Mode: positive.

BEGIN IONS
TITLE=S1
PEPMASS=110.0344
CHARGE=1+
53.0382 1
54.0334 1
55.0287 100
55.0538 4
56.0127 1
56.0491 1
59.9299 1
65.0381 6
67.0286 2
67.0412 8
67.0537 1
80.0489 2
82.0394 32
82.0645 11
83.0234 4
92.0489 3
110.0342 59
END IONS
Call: C4H4N3O+; most likely C4H3N3O as [M+H]+. No structure assigned. RT 147 s.
Annotated peaks: 55.0287: C2H3N2+ (loss of C2HNO) | 82.0394: C3H4N3+ (loss of CO) | 110.0342: C4H4N3O+ precursor

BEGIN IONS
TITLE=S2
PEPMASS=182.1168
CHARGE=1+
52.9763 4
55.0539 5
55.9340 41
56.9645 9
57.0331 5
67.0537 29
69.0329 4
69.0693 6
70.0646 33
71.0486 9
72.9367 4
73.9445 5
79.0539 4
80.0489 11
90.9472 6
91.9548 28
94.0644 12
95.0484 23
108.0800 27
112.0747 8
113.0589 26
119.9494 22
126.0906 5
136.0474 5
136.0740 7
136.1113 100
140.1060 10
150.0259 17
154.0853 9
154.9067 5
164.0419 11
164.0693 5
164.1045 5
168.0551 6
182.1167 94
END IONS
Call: The ion is C10H16NO2+. RT 177 s.
Annotated peaks: 55.0539: C4H7+ | 57.0331: C3H5O+ | 67.0537: C5H7+ | 69.0329: C4H5O+ | 69.0693: C5H9+ | 70.0646: C4H8N+ | 71.0486: C4H7O+ | 80.0489: C5H6N+ | 94.0644: C6H8N+ (loss of C4H8O2) | 95.0484: C6H7O+ (loss of C4H9NO) | 108.0800: C7H10N+ (loss of C3H6O2) | 112.0747: C6H10NO+ (loss of C4H6O) | 113.0589: C6H9O2+ (loss of C4H7N) | 126.0906: C7H12NO+ (loss of C3H4O) | 136.0740: C8H10NO+ (loss of C2H6O) | 136.1113: C9H14N+ (loss of CH2O2) | 140.1060: C8H14NO+ (loss of C2H2O) | 154.0853: C8H12NO2+ (loss of C2H4) | 182.1167: C10H16NO2+ precursor
Ranked candidates for C10H15NO2 [M+H]+: 1-(2,5-dihydropyrrol-1-yl)cyclopentane-1-carboxylic acid, O=C(O)C1(N2CC=CC2)CCCC1 (0.13) | not listed (0.87)

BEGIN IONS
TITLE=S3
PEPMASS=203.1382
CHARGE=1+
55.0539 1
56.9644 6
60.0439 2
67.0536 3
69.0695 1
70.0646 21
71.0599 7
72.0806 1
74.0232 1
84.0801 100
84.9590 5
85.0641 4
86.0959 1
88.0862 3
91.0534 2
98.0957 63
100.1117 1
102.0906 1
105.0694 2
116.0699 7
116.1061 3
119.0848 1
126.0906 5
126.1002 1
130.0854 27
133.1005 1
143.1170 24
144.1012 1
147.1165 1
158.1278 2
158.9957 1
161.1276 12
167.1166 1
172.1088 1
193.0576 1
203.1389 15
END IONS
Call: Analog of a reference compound (CCCNCCCCC(NC(C)=O)C(=O)O); mass difference -28.0313, -C2H4. Ion C9H19N2O3+, neutral C9H18N2O3. The scaffold is a hypothesis. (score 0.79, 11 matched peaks). RT 92 s.
Annotated peaks: 84.0801: C5H10N+ | 85.0641: C5H9O+ | 86.0959: C5H12N+ | 98.0957: C6H12N+ | 100.1117: C6H14N+ | 116.1061: C6H14NO+ (loss of C3H5NO2) | 126.0906: C7H12NO+ (loss of C2H7NO2) | 130.0854: C6H12NO2+ (loss of C3H7NO) | 143.1170: C7H15N2O+ (loss of C2H4O2) | 161.1276: C7H17N2O2+ (loss of C2H2O) | 167.1166: C9H15N2O+ (loss of 2 H2O) | 203.1389: C9H19N2O3+ precursor

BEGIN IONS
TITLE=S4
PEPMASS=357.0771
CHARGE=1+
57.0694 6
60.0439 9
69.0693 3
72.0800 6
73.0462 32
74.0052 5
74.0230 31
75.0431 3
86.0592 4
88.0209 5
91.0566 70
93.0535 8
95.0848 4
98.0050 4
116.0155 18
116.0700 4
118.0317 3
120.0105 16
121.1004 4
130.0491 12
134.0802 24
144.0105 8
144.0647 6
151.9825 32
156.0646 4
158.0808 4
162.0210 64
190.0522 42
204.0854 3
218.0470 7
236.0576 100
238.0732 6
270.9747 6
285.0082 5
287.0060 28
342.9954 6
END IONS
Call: C11H21N2O7S2+; most likely C11H20N2O7S2 as [M+H]+. No structure assigned. Class: Carboxylic acids and derivatives. RT 161 s.
Annotated peaks: 57.0694: C4H9+ | 60.0439: C2H6NO+ | 72.0800: C4H10N+ | 74.0052: C2H4NS+ | 74.0230: C2H4NO2+ | 88.0209: C3H6NS+ | 91.0566: C4H11S+ | 93.0535: C3H9O3+ | 116.0155: C4H6NOS+ | 116.0700: C5H10NO2+ | 120.0105: C3H6NO2S+ | 130.0491: C5H8NO3+ | 134.0802: C5H12NO3+ | 144.0105: C5H6NO2S+ | 144.0647: C6H10NO3+ | 156.0646: C7H10NO3+ | 162.0210: C5H8NO3S+ | 190.0522: C7H12NO3S+ | 218.0470: C8H12NO4S+ | 236.0576: C8H14NO5S+ | 238.0732: C8H16NO5S+ | 285.0082: C8H13O7S2+ (loss of C3H8N2)

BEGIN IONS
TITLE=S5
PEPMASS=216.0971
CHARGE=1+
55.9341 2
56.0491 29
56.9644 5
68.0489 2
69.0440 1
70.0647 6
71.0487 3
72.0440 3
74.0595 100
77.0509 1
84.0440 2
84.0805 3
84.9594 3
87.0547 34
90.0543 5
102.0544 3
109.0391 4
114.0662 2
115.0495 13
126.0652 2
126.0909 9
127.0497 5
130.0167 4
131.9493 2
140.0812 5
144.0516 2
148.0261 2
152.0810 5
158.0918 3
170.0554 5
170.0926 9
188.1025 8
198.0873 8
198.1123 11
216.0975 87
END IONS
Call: The ion is C8H14N3O4+. RT 88 s.
Annotated peaks: 56.0491: C3H6N+ | 70.0647: C4H8N+ | 74.0595: C3H8NO+ | 87.0547: C3H7N2O+ | 90.0543: C3H8NO2+ | 109.0391: C5H5N2O+ | 115.0495: C4H7N2O2+ | 126.0909: C7H12NO+ (loss of CH2N2O3) | 127.0497: C5H7N2O2+ (loss of C3H7NO2) | 140.0812: C6H10N3O+ (loss of C2H4O3) | 152.0810: C7H10N3O+ (loss of CH2O2 + H2O) | 170.0554: C6H8N3O3+ (loss of C2H6O) | 188.1025: C7H14N3O3+ (loss of CO) | 216.0975: C8H14N3O4+ precursor

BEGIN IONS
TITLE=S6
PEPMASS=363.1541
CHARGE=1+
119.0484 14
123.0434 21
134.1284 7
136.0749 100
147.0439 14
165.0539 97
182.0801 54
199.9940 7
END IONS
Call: The ion is C18H23N2O6+. Class: Carboxylic acids and derivatives. RT 185 s.
Annotated peaks: 119.0484: C8H7O+ | 123.0434: C7H7O2+ | 136.0749: C8H10NO+ | 147.0439: C9H7O2+ | 165.0539: C9H9O3+ | 182.0801: C9H12NO3+

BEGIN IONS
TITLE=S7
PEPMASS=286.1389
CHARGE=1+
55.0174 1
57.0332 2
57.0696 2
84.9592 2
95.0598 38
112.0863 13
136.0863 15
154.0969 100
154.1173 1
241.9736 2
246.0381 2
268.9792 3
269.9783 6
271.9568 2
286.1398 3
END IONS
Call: C12H20N3O5+; most likely C12H19N3O5 as [M+H]+. No structure assigned. Class: Organooxygen compounds. RT 141 s.
Annotated peaks: 95.0598: C5H7N2+ | 112.0863: C5H10N3+ | 136.0863: C7H10N3+ | 154.0969: C7H12N3O+ | 286.1398: C12H20N3O5+ precursor
Ranked candidates for C12H19N3O5 [M+H]+: CC(=O)NCCc1cn(C2OC(CO)C(O)C2O)cn1 (in silico) (0.20) | not listed (0.80)

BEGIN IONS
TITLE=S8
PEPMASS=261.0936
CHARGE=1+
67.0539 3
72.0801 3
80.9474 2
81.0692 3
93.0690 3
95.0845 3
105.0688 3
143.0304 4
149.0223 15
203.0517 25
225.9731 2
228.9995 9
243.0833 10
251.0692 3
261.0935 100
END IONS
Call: C9H18NaO7+; most likely C9H18O7 as [M+Na]+. No structure assigned. Class: Fatty Acyls. RT 92 s.
Annotated peaks: 67.0539: C5H7+ | 81.0692: C6H9+ | 93.0690: C7H9+ | 95.0845: C7H11+ | 105.0688: C8H9+ | 143.0304: C4H8NaO4+ | 203.0517: C6H12NaO6+ (loss of C3H6O) | 261.0935: C9H18NaO7+ precursor
Ranked candidates for C9H18O7 [M+Na]+: 4,5,6,7,8,9-hexahydroxynonan-2-one, CC(=O)CC(O)C(O)C(O)C(O)C(O)CO (0.17) | not listed (0.83)

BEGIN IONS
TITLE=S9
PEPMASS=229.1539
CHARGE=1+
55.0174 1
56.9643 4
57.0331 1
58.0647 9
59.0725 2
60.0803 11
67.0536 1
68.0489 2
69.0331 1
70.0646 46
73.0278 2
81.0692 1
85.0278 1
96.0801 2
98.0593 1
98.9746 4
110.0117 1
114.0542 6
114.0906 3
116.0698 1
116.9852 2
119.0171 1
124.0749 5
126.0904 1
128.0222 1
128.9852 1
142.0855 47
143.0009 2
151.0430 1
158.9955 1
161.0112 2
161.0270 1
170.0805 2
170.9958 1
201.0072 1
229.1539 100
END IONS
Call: The ion is C11H21N2O3+. Class: Carboxylic acids and derivatives. RT 194 s.
Annotated peaks: 58.0647: C3H8N+ | 60.0803: C3H10N+ | 70.0646: C4H8N+ | 73.0278: C3H5O2+ | 114.0542: C5H8NO2+ | 114.0906: C6H12NO+ | 124.0749: C7H10NO+ | 142.0855: C7H12NO2+ (loss of C4H9NO) | 170.0805: C8H12NO3+ (loss of C3H9N) | 229.1539: C11H21N2O3+ precursor
Ranked candidates for C11H20N2O3 [M]+: Tmap, CC(C(=O)N1CCCC1C(=O)[O-])[N+](C)(C)C (0.30) | not listed (0.70)

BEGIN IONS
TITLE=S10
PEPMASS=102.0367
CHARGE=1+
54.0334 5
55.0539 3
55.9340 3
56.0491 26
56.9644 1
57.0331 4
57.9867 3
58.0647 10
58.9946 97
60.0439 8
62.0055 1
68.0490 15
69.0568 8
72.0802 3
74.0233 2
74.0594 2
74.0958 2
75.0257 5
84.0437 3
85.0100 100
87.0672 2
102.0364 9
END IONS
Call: The ion is C4H8NS+. Possibly formed in the source. RT 119 s.
Annotated peaks: 54.0334: C3H4N+ (loss of CH4S) | 56.0491: C3H6N+ (loss of CH2S) | 58.0647: C3H8N+ (loss of CS) | 58.9946: C2H3S+ (loss of C2H5N) | 68.0490: C4H6N+ (loss of H2S) | 75.0257: C3H7S+ (loss of HCN) | 85.0100: C4H5S+ (loss of NH3) | 102.0364: C4H8NS+ precursor

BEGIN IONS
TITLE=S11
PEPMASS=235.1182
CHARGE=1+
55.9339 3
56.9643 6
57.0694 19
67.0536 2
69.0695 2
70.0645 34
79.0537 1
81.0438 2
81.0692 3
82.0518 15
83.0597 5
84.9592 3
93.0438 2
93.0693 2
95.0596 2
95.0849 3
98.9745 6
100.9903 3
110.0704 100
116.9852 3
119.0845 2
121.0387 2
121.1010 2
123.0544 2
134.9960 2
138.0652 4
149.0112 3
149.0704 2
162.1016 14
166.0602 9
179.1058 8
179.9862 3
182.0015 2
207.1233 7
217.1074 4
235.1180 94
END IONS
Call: The ion is C11H15N4O2+. Class: Carboxylic acids and derivatives. RT 183 s.
Annotated peaks: 57.0694: C4H9+ | 70.0645: C4H8N+ | 83.0597: C4H7N2+ | 110.0704: C5H8N3+ | 162.1016: C9H12N3+ (loss of C2H3NO2) | 166.0602: C7H8N3O2+ (loss of C4H7N) | 207.1233: C10H15N4O+ (loss of CO) | 217.1074: C11H13N4O+ (loss of H2O) | 235.1180: C11H15N4O2+ precursor

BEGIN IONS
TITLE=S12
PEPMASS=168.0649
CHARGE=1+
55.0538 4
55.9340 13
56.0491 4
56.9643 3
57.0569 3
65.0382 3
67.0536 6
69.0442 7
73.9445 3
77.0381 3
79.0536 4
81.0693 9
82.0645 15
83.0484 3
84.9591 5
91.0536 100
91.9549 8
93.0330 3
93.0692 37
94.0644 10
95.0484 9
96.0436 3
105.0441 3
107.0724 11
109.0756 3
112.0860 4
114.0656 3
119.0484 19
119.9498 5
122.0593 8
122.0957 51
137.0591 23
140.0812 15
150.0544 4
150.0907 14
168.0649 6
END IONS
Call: The ion is C8H10NO3+. RT 123 s.
Annotated peaks: 56.0491: C3H6N+ | 67.0536: C5H7+ | 81.0693: C6H9+ (loss of C2HNO3) | 82.0645: C5H8N+ (loss of C3H2O3) | 91.0536: C7H7+ (loss of CH3NO3) | 93.0692: C7H9+ (loss of CHNO3) | 94.0644: C6H8N+ (loss of C2H2O3) | 95.0484: C6H7O+ (loss of C2H3NO2) | 107.0724: C7H9N+• | 122.0593: C7H8NO+ (loss of CH2O2) | 150.0544: C8H8NO2+ (loss of H2O) | 168.0649: C8H10NO3+ precursor

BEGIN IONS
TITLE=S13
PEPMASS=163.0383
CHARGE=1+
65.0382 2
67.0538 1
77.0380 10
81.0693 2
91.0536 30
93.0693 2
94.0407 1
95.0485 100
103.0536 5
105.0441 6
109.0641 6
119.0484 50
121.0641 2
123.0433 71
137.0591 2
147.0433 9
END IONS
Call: The ion is C9H7O3+. RT 182 s.
Annotated peaks: 77.0380: C6H5+ (loss of C3H2O3) | 91.0536: C7H7+ (loss of C2O3) | 119.0484: C8H7O+ (loss of CO2)

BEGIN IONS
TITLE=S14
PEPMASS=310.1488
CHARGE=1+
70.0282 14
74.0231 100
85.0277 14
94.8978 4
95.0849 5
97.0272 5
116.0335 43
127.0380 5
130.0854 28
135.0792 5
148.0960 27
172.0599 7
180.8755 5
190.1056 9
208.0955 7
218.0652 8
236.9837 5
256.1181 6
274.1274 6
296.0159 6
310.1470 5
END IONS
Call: C12H24NO8+; most likely C12H23NO8 as [M+H]+. No structure assigned. RT 139 s.
Annotated peaks: 70.0282: C3H4NO+ | 74.0231: C2H4NO2+ | 85.0277: C4H5O2+ | 95.0849: C7H11+ | 97.0272: C5H5O2+ | 116.0335: C4H6NO3+ | 127.0380: C6H7O3+ | 130.0854: C6H12NO2+ | 135.0792: C9H11O+ | 148.0960: C6H14NO3+ | 190.1056: C8H16NO4+ | 208.0955: C11H14NO3+ | 274.1274: C12H20NO6+ (loss of 2 H2O) | 310.1470: C12H24NO8+ precursor

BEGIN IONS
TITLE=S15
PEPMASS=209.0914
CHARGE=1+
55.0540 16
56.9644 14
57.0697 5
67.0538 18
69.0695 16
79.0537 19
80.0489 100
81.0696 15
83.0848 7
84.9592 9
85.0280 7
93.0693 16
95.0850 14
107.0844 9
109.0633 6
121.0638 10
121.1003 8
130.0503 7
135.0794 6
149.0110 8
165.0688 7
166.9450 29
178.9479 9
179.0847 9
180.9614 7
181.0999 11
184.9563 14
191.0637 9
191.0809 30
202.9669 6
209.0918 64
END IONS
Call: The ion is C10H13N2O3+. RT 120 s.
Annotated peaks: 55.0540: C4H7+ | 57.0697: C4H9+ | 67.0538: C5H7+ | 69.0695: C5H9+ | 79.0537: C6H7+ | 80.0489: C5H6N+ | 81.0696: C6H9+ | 83.0848: C6H11+ | 85.0280: C4H5O2+ | 93.0693: C7H9+ | 95.0850: C7H11+ | 107.0844: C8H11+ | 109.0633: C7H9O+ | 121.0638: C8H9O+ (loss of C2H4N2O2) | 121.1003: C9H13+ (loss of CN2O3) | 135.0794: C9H11O+ (loss of CH2N2O2) | 191.0809: C10H11N2O2+ (loss of H2O) | 209.0918: C10H13N2O3+ precursor

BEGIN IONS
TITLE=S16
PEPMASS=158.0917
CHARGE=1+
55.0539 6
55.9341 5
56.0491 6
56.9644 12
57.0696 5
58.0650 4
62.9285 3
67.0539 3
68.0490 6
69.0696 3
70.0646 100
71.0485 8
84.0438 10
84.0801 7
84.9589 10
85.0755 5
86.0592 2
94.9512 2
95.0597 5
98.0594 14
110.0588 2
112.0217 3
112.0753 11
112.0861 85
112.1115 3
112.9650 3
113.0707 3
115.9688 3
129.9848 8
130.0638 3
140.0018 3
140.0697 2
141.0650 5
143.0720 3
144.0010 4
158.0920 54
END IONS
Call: C6H12N3O2+; most likely C6H11N3O2 as [M+H]+. No structure assigned. RT 157 s.
Annotated peaks: 55.0539: C4H7+ | 56.0491: C3H6N+ | 57.0696: C4H9+ | 68.0490: C4H6N+ (loss of C2H6N2O2) | 70.0646: C4H8N+ (loss of C2H4N2O2) | 71.0485: C4H7O+ (loss of C2H5N3O) | 84.0438: C4H6NO+ (loss of C2H6N2O) | 84.0801: C5H10N+ (loss of CH2N2O2) | 85.0755: C4H9N2+ (loss of C2H3NO2) | 95.0597: C5H7N2+ (loss of CH5NO2) | 98.0594: C5H8NO+ (loss of CH4N2O) | 112.0861: C5H10N3+ (loss of CH2O2) | 141.0650: C6H9N2O2+ (loss of NH3) | 158.0920: C6H12N3O2+ precursor
Ranked candidates for C6H11N3O2 [M+H]+: 2-amino-5-(cyanoamino)pentanoic acid, N#CNCCCC(N)C(=O)O (0.21) | NC1=NCCCC(C(=O)O)N1 (0.04) | not listed (0.75)

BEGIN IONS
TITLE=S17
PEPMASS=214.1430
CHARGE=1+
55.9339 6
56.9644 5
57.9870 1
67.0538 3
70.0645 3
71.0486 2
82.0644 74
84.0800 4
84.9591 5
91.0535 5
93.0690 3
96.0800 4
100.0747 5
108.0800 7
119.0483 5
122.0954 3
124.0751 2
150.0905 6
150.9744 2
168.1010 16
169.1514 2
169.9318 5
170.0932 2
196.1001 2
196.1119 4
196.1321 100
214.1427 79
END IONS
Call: Neutral formula C11H19NO3 ([M+H]+); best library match Ecgonine ethyl ester, SMILES CCOC(=O)C1C(O)CC2CCC1N2C. Class: Alkaloids and derivatives > Tropane alkaloids. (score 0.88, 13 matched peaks). RT 144 s.
Annotated peaks: 67.0538: C5H7+ | 82.0644: C5H8N+ | 84.0800: C5H10N+ tetrahydropyridinium (piperidine type) | 91.0535: C7H7+ | 93.0690: C7H9+ | 96.0800: C6H10N+ | 100.0747: C5H10NO+ | 108.0800: C7H10N+ | 119.0483: C8H7O+ (loss of C3H13NO2) | 122.0954: C8H12N+ (loss of C3H8O3) | 150.0905: C9H12NO+ (loss of C2H8O2) | 168.1010: C9H14NO2+ (loss of C2H6O) | 196.1321: C11H18NO2+ (loss of H2O) | 214.1427: C11H20NO3+ precursor

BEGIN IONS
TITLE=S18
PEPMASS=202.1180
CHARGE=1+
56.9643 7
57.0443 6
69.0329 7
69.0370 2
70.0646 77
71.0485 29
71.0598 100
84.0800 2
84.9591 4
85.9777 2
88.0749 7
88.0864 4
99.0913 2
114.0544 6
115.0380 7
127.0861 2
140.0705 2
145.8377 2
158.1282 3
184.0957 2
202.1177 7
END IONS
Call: Level 3: C8H15N3O3 | [M+H]+ | 2-Oxo-5-(3,3-dimethylguanidine-1-yl)pentanoic acid or isomer | CN(C)C(=N)NCCCC(=O)C(=O)O. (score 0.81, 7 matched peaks). RT 187 s.
Annotated peaks: 69.0329: C4H5O+ | 70.0646: C4H8N+ | 71.0598: C3H7N2+ | 88.0864: C3H10N3+ | 114.0544: C5H8NO2+ (loss of C3H8N2O) | 115.0380: C5H7O3+ (loss of C3H9N3) | 158.1282: C7H16N3O+ (loss of CO2) | 202.1177: C8H16N3O3+ precursor

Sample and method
Species: Homo sapiens
Acquired on: Orbitrap Fusion Lumos
Sample: method: C18 HSS T3, positive mode; material: plasma (NIST SRM 1950); extract: cold ethanol protein precipitation
Project: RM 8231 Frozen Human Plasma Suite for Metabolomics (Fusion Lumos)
